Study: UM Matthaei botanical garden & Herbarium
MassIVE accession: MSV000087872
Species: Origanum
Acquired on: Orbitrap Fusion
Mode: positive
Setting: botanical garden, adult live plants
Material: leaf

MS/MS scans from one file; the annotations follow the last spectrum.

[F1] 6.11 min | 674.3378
(85.0286,5) "C4H5O2+" / (177.0543,8) "C10H9O3+" / (241.1955,22) "C18H25+" / (269.1898,36) "C19H25O+" / (287.2002,55) "C19H27O2+" / (315.1950,100) "C20H27O3+" / (333.2058,14) "C20H29O4+" / (335.3057,6) / (335.3425,8) / (335.3781,5)
[F2] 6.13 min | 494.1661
(85.0292,6) "C4H5O2+" / (91.0547,100) "C7H7+" / (97.0288,7) "C5H5O2+" / (107.0495,89) "C7H7O+" / (109.0289,6) "C6H5O2+" / (121.0284,6) "C7H5O2+" / (127.0392,12) / (145.0495,7) "C6H9O4+" / (189.0393,5) "C7H9O6+" / (215.0710,8) "C13H11O3+"
[F3] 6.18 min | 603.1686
(94.0221,2) / (136.9684,2) / (227.0519,8) "C8H12NaO6+" / (271.0424,9) "C9H12NaO8+" / (299.2329,3) / (355.1151,40) "C18H20NaO6+" / (356.4130,3) / (517.1676,18) "C24H30NaO11+ loss of C3H2O3" / (559.1782,59) "C26H32NaO12+ loss of CO2" / (603.1678,100) "C27H32NaO14+ (precursor)"
[F4] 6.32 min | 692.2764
(97.0288,59) "C5H5O2+" / (195.0651,100) "C10H11O4+" / (225.0756,92) "C11H13O5+" / (235.0980,3) / (247.0962,3) / (263.0907,6) "C14H15O5+" / (291.0861,30) "C15H15O6+" / (309.0959,7) "C15H17O7+" / (327.1072,8) "C15H19O8+" / (575.1595,5) "C24H31O16+"
[F5] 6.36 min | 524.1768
(85.0289,14) "C4H5O2+" / (97.0288,15) "C5H5O2+" / (105.0184,7) "C3H5O4+" / (121.0650,100) "C8H9O+" / (127.0390,25) / (145.0495,17) "C6H9O4+" / (159.0285,9) "C6H7O5+" / (163.0754,7) "C10H11O2+" / (184.0736,5) / (231.0496,4) "C9H11O7+"
[F6] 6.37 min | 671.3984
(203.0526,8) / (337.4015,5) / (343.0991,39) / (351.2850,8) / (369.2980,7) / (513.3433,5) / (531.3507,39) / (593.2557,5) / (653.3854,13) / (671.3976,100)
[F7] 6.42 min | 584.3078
(85.0289,21) "C4H5O2+" / (97.0288,16) "C5H5O2+" / (105.0188,19) "C3H5O4+" / (127.0390,49) / (145.0494,22) "C6H9O4+" / (255.2100,50) "C19H27+" / (283.2056,12) "C20H27O+" / (301.2164,100) "C20H29O2+" / (335.3607,22) / (466.2490,11)
[F8] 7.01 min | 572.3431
(81.0704,30) "C6H9+" / (83.0861,41) "C6H11+" / (95.0858,37) "C7H11+" / (97.1015,41) "C7H13+" / (121.1013,39) "C9H13+" / (147.1172,28) "C11H15+" / (189.1636,33) "C14H21+" / (215.1791,35) "C16H23+" / (271.2419,100) "C20H31+" / (289.2533,27) "C20H33O+"

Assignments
F1 (674.3378): Ion C32H52NO14+, likely [M+NH4]+ of C32H48O14; structure open.
F2 (494.1661): Ion C23H28NO11+, likely [M+NH4]+ of C23H24O11; structure open. (p = 0.95)
F3 (603.1686): Ion C27H32NaO14+, likely [M+Na]+ of C27H32O14; structure open. (p = 0.95)
F4 (692.2764): Ion C30H46NO17+; neutral C30H42O17, RDBE 10; structure open.
F5 (524.1768): Ion C24H30NO12+, likely [M+NH4]+ of C24H26O12; structure open. (p = 0.90)
F6 (671.3984): Not annotated.
F7 (584.3078): Ion C29H46NO11+, likely [M+NH4]+ of C29H42O11; structure open. (p = 0.97)
F8 (572.3431): Ion C29H50NO10+, likely [M+NH4]+ of C29H46O10; structure open. Class: Prenol lipids.
